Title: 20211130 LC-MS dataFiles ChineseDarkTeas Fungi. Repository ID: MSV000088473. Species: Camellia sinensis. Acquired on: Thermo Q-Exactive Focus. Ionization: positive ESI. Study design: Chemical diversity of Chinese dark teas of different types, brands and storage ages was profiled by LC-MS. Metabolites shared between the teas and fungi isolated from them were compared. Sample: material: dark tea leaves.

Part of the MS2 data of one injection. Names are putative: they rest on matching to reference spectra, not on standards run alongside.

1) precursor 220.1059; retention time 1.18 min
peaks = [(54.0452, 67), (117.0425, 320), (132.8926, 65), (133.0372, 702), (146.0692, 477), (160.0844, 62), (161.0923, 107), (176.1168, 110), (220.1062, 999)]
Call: C9H15N3NaO2+; most likely C9H15N3O2 as [M+Na]+. No structure assigned. Class: Carboxylic acids and derivatives. Confidence 0.98.
Ranked candidates for C9H15N3O2 [M+Na]+: Hercynine, C[N+](C)(C)C(Cc1cnc[nH]1)C(=O)[O-], p=35%; 2-[ethyl(methyl)amino]-3-(1H-imidazol-5-yl)propanoic acid, CCN(C)C(Cc1cnc[nH]1)C(=O)O, p=10%; other, p=55%
Peaks: 117.0425 = C5H6N2Na+ loss of C4H9NO2; 133.0372 = C5H6N2NaO+ loss of C4H9NO; 146.0692 = C6H9N3Na+ loss of C3H6O2; 160.0844 = C7H11N3Na+ loss of C2H4O2; 176.1168 = C8H15N3Na+ loss of CO2; 220.1062 = C9H15N3NaO2+ (precursor)

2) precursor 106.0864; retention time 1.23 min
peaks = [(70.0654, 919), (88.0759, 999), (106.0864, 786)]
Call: Best structure, with high confidence: Diethanolamine, OCCNCCO (C4H11NO2, [M+H]+). Confidence 0.92.
Ranked candidates for C4H11NO2 [M+H]+: Diethanolamine, OCCNCCO, p=92%; other, p=8%
Peaks: 70.0654 = C4H8N+ loss of 2 H2O; 88.0759 = C4H10NO+ loss of H2O; 106.0864 = C4H12NO2+ (precursor)

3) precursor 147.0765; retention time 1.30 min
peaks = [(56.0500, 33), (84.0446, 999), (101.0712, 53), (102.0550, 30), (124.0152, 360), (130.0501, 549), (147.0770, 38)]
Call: Level 2: Glutamine | C5H10N2O3 | [M+H]+ | N=C(O)CCC(N)C(=O)O.
Peaks: 56.0500 = C3H6N+ loss of C2H5NO3; 84.0446 = C4H6NO+ loss of CH5NO2; 101.0712 = C4H9N2O+ loss of CH2O2; 102.0550 = C4H8NO2+ loss of CH3NO; 130.0501 = C5H8NO3+ loss of NH3; 147.0770 = C5H11N2O3+ (precursor)

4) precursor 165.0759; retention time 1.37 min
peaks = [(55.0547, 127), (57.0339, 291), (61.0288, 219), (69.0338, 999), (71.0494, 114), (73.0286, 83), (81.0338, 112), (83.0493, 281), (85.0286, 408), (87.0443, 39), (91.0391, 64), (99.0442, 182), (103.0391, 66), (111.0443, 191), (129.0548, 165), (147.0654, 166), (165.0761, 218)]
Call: Composition C6H13O5+; not identified further. Class: Organooxygen compounds. Confidence 1.00.
Peaks: 55.0547 = C4H7+ loss of C2H6O5; 57.0339 = C3H5O+ loss of C3H8O4; 61.0288 = C2H5O2+ loss of C4H8O3; 69.0338 = C4H5O+ loss of C2H8O4; 71.0494 = C4H7O+ loss of C2H6O4; 73.0286 = C3H5O2+ loss of C3H8O3; 81.0338 = C5H5O+ loss of CH8O4; 83.0493 = C5H7O+ loss of CH6O4; 85.0286 = C4H5O2+ loss of C2H8O3; 91.0391 = C3H7O3+ loss of C3H6O2; 99.0442 = C5H7O2+ loss of CH6O3; 103.0391 = C4H7O3+ loss of C2H6O2; 111.0443 = C6H7O2+ loss of 3 H2O; 129.0548 = C6H9O3+ loss of 2 H2O; 147.0654 = C6H11O4+ loss of H2O; 165.0761 = C6H13O5+ (precursor)

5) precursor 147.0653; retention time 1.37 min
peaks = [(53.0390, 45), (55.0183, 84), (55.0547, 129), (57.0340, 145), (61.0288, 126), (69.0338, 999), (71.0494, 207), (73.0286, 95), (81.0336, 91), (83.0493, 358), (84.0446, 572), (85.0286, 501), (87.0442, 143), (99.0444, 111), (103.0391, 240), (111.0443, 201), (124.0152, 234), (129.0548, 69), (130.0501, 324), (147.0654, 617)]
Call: Composition C6H11O4+; not identified further. Confidence 1.00. Possibly an in-source product of 4.
Peaks: 53.0390 = C4H5+ loss of C2H6O4; 55.0183 = C3H3O+ loss of C3H8O3; 55.0547 = C4H7+ loss of C2H4O4; 57.0340 = C3H5O+ loss of C3H6O3; 61.0288 = C2H5O2+ loss of C4H6O2; 69.0338 = C4H5O+ loss of C2H6O3; 71.0494 = C4H7O+ loss of C2H4O3; 73.0286 = C3H5O2+ loss of C3H6O2; 81.0336 = C5H5O+ loss of CH6O3; 83.0493 = C5H7O+ loss of CH2O2 + H2O; 85.0286 = C4H5O2+ loss of C2H6O2; 87.0442 = C4H7O2+ loss of C2H4O2; 99.0444 = C5H7O2+ loss of CH4O2; 103.0391 = C4H7O3+ loss of C2H4O; 111.0443 = C6H7O2+ loss of 2 H2O; 129.0548 = C6H9O3+ loss of H2O; 147.0654 = C6H11O4+ (precursor)

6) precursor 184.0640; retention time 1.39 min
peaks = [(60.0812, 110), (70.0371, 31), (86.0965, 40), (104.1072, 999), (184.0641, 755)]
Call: Composition C5H14NO4S+; not identified further. Confidence 1.00.
Peaks: 60.0812 = C3H10N+ loss of C2H4O4S; 104.1072 = C5H14NO+ loss of SO3; 184.0641 = C5H14NO4S+ (precursor)

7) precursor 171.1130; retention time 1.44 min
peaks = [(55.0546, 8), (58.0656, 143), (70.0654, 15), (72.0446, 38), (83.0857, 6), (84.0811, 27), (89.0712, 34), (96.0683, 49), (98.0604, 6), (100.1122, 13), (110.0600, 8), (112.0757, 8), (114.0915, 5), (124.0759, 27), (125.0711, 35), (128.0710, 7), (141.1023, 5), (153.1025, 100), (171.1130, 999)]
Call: Composition C8H15N2O2+; not identified further. Confidence 1.00.
Peaks: 55.0546 = C4H7+ loss of C4H8N2O2; 58.0656 = C3H8N+ loss of C5H7NO2; 70.0654 = C4H8N+ loss of C4H7NO2; 72.0446 = C3H6NO+ loss of C5H9NO; 84.0811 = C5H10N+ loss of C3H5NO2; 89.0712 = C3H9N2O+ loss of C5H6O; 100.1122 = C6H14N+ loss of C2HNO2; 110.0600 = C6H8NO+ loss of C2H7NO; 112.0757 = C6H10NO+ loss of C2H5NO; 124.0759 = C7H10NO+ loss of CH5NO; 125.0711 = C6H9N2O+ loss of C2H6O; 128.0710 = C6H10NO2+ loss of C2H5N; 153.1025 = C8H13N2O+ loss of H2O; 171.1130 = C8H15N2O2+ (precursor)

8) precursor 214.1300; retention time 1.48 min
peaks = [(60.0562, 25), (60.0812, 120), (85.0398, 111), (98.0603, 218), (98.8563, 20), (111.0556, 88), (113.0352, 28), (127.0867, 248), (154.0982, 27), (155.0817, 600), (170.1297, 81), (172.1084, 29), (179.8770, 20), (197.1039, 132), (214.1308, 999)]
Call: C8H16N5O2+; most likely C8H15N5O2 as [M+H]+. No structure assigned. Confidence 0.97.
Ranked candidates for C8H15N5O2 [M+H]+: 2-[3-[(2S)-3,6-dioxopiperazin-2-yl]propyl]guanidine, NC(N)=NCCCC1NC(=O)CNC1=O, p=46%; other, p=54%
Peaks: 60.0812 = C3H10N+ loss of C5H6N4O2; 85.0398 = C3H5N2O+ loss of C5H11N3O; 98.0603 = C5H8NO+ loss of C3H8N4O; 111.0556 = C5H7N2O+ loss of C3H9N3O; 113.0352 = C4H5N2O2+ loss of C4H11N3; 127.0867 = C6H11N2O+ loss of C2H5N3O; 154.0982 = C7H12N3O+ loss of CH4N2O; 155.0817 = C7H11N2O2+ loss of CH5N3; 172.1084 = C7H14N3O2+ loss of CH2N2; 197.1039 = C8H13N4O2+ loss of NH3; 214.1308 = C8H16N5O2+ (precursor)

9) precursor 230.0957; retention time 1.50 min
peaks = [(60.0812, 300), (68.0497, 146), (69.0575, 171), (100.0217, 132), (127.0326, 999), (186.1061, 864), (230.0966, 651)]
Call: C9H15N3O2S, seen as [M+H]+. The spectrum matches Ergothioneine, C[N+](C)(C)C(Cc1c[nH]c(=S)[nH]1)C(=O)[O-] (MSI level 2).
Peaks: 60.0812 = C3H10N+ protonated trimethylamine; 68.0497 = C4H6N+ loss of C5H10N2O2S; 100.0217 = C4H6NS+ loss of C5H10N2O2; 127.0326 = C5H7N2S+ loss of C4H9NO2; 186.1061 = C8H16N3S+ loss of CO2; 230.0966 = C9H16N3O2S+ (precursor)

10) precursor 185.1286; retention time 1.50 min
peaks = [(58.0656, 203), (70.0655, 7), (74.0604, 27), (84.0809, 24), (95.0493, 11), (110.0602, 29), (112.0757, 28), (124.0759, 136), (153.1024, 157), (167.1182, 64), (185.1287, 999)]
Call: Composition C9H17N2O2+; not identified further. Confidence 1.00.
Peaks: 58.0656 = C3H8N+ loss of C6H9NO2; 74.0604 = C3H8NO+ loss of C6H9NO; 84.0809 = C5H10N+ loss of C4H7NO2; 95.0493 = C6H7O+ loss of C3H10N2O; 110.0602 = C6H8NO+ loss of C3H9NO; 112.0757 = C6H10NO+ loss of C3H7NO; 124.0759 = C7H10NO+ loss of C2H7NO; 153.1024 = C8H13N2O+ loss of CH4O; 167.1182 = C9H15N2O+ loss of H2O; 185.1287 = C9H17N2O2+ (precursor)

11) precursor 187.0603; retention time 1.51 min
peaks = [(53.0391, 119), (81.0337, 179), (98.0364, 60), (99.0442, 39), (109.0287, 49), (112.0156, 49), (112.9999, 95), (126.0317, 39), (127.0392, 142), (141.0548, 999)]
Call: Composition C8H11O5+; not identified further. Confidence 1.00.
Peaks: 53.0391 = C4H5+ loss of C4H6O5; 81.0337 = C5H5O+ loss of C3H6O4; 109.0287 = C6H5O2+ loss of C2H6O3; 127.0392 = C6H7O3+ loss of C2H4O2; 141.0548 = C7H9O3+ loss of CH2O2

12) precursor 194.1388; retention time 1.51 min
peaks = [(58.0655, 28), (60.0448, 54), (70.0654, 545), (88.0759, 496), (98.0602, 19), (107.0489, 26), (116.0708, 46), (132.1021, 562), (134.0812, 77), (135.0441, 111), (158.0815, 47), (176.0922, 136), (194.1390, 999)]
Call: Composition C8H20NO4+; not identified further. Confidence 1.00.
Peaks: 58.0655 = C3H8N+ loss of C5H12O4; 60.0448 = C2H6NO+ loss of C6H14O3; 70.0654 = C4H8N+ loss of C4H12O4; 88.0759 = C4H10NO+ loss of C4H10O3; 116.0708 = C5H10NO2+ loss of C3H10O2; 132.1021 = C6H14NO2+ loss of C2H6O2; 134.0812 = C5H12NO3+ loss of C3H8O; 194.1390 = C8H20NO4+ (precursor)

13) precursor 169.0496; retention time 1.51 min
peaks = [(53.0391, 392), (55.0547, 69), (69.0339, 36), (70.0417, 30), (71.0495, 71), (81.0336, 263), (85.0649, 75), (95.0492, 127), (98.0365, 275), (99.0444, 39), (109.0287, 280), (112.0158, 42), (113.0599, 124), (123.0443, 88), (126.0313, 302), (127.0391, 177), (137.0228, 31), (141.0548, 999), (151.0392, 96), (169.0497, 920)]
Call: Composition C8H9O4+; not identified further. Confidence 1.00.
Peaks: 53.0391 = C4H5+ loss of C4H4O4; 55.0547 = C4H7+ loss of C4H2O4; 71.0495 = C4H7O+ loss of C4H2O3; 81.0336 = C5H5O+ loss of C3H4O3; 85.0649 = C5H9O+ loss of C3O3; 95.0492 = C6H7O+ loss of C2H2O3; 109.0287 = C6H5O2+ loss of C2H4O2; 113.0599 = C6H9O2+ loss of C2O2; 123.0443 = C7H7O2+ loss of CH2O2; 126.0313 = C6H6O3+•; 127.0391 = C6H7O3+ loss of C2H2O; 141.0548 = C7H9O3+ loss of CO; 151.0392 = C8H7O3+ loss of H2O; 169.0497 = C8H9O4+ (precursor)

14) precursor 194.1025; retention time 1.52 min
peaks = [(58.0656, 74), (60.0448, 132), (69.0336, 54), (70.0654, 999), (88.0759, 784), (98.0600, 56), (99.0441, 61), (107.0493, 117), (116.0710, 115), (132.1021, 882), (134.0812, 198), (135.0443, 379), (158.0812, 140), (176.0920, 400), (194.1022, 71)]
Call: C7H16NO5+; most likely C7H15NO5 as [M+H]+. No structure assigned. Confidence 0.97.
Ranked candidates for C7H15NO5 [M+H]+: N-[(2S,3R,4R)-1,3,4,5-tetrahydroxypentan-2-yl]acetamide, CC(=O)NC(CO)C(O)C(O)CO, p=39%; CC(O)C(NC(C)C(O)O)C(=O)O, p=25%; other, p=36%
Peaks: 58.0656 = C3H8N+ loss of C4H8O5; 60.0448 = C2H6NO+ loss of C5H10O4; 69.0336 = C4H5O+ loss of C3H11NO4; 70.0654 = C4H8N+ loss of C3H8O5; 88.0759 = C4H10NO+ loss of C3H6O4; 98.0600 = C5H8NO+ loss of C2H8O4; 99.0441 = C5H7O2+ loss of C2H9NO3; 116.0710 = C5H10NO2+ loss of C2H6O3; 132.1021 = C6H14NO2+ loss of CH2O3; 134.0812 = C5H12NO3+ loss of C2H4O2; 158.0812 = C7H12NO3+ loss of 2 H2O; 176.0920 = C7H14NO4+ loss of H2O; 194.1022 = C7H16NO5+ (precursor)

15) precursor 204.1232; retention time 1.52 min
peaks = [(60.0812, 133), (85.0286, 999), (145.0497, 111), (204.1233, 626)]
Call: Composition C9H18NO4+; not identified further. Class: Carboxylic acids and derivatives. Confidence 1.00.
Peaks: 60.0812 = C3H10N+ loss of C6H8O4; 85.0286 = C4H5O2+ loss of C5H13NO2; 145.0497 = C6H9O4+ loss of C3H9N; 204.1233 = C9H18NO4+ (precursor)

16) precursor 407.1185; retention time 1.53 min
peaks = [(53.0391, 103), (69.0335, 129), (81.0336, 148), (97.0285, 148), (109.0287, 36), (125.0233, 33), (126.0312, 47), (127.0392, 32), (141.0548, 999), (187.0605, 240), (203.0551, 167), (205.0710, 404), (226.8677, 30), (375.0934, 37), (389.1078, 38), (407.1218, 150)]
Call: Best ion formula, uncertain: C16H23O12+. Confidence 0.58.
Peaks: 53.0391 = C4H5+; 69.0335 = C4H5O+; 81.0336 = C5H5O+; 97.0285 = C5H5O2+; 141.0548 = C7H9O3+; 187.0605 = C8H11O5+; 203.0551 = C8H11O6+; 205.0710 = C8H13O6+; 407.1218 = C16H23O12+ (precursor)

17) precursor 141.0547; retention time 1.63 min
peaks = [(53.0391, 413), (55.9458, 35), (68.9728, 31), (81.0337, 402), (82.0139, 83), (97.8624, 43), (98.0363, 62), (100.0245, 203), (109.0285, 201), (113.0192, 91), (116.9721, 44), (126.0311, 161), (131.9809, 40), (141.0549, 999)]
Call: Composition C7H9O3+; not identified further. Confidence 1.00.
Peaks: 53.0391 = C4H5+ loss of C3H4O3; 81.0337 = C5H5O+ loss of C2H4O2; 109.0285 = C6H5O2+ loss of CH4O; 126.0311 = C6H6O3+•; 141.0549 = C7H9O3+ (precursor)

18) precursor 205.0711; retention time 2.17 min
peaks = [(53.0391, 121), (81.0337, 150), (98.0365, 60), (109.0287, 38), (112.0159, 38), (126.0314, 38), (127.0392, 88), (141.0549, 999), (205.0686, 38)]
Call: Level 3: related to the [M+H]+ ion of Meglutol, CC(O)(CC(=O)O)CC(=O)O, with +C2H2O (+42.0106 Da). (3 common, 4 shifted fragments) So [M+H]+ of C8H12O6. The scaffold is a hypothesis.
Peaks: 53.0391 = C4H5+ loss of C4H8O6; 81.0337 = C5H5O+ loss of C3H8O5; 109.0287 = C6H5O2+ loss of C2H8O4; 127.0392 = C6H7O3+ loss of C2H6O3; 141.0549 = C7H9O3+ loss of CH2O2 + H2O; 205.0686 = C8H13O6+ (precursor)

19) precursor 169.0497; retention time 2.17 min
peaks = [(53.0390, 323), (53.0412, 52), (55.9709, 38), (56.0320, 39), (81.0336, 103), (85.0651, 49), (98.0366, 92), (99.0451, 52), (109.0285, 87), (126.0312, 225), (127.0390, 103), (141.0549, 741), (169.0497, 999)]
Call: C8H9O4+; most likely C8H8O4 as [M+H]+. No structure assigned. Class: Organooxygen compounds. Confidence 0.91.
Ranked candidates for C8H8O4 [M+H]+: 2,6-Dimethoxyquinone, COC1=CC(=O)C=C(OC)C1=O, p=48%; 3,5-dimethoxycyclohexa-3,5-diene-1,2-dione, COC1=CC(=O)C(=O)C(OC)=C1, p=6%; 2-hydroxy-5-methoxy-3-methylcyclohexa-2,5-diene-1,4-dione, COC1=CC(=O)C(O)=C(C)C1=O, p=6%; 2,5-Dimethoxy-1,4-benzoquinone, COC1=CC(=O)C(OC)=CC1=O, p=5%; other, p=35%
Peaks: 53.0390 = C4H5+ loss of C4H4O4; 81.0336 = C5H5O+ loss of C3H4O3; 85.0651 = C5H9O+ loss of C3O3; 99.0451 = C5H7O2+ loss of C3H2O2; 109.0285 = C6H5O2+ loss of C2H4O2; 126.0312 = C6H6O3+•; 127.0390 = C6H7O3+ loss of C2H2O; 141.0549 = C7H9O3+ loss of CO; 169.0497 = C8H9O4+ (precursor)

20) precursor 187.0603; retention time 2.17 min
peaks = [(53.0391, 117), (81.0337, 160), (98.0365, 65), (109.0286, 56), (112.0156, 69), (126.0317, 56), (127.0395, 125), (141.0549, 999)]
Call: C8H11O5+; most likely C8H10O5 as [M+H]+. No structure assigned. Confidence 0.89.
Peaks: 53.0391 = C4H5+ loss of C4H6O5; 81.0337 = C5H5O+ loss of C3H6O4; 109.0286 = C6H5O2+ loss of C2H6O3; 127.0395 = C6H7O3+ loss of C2H4O2; 141.0549 = C7H9O3+ loss of CH2O2
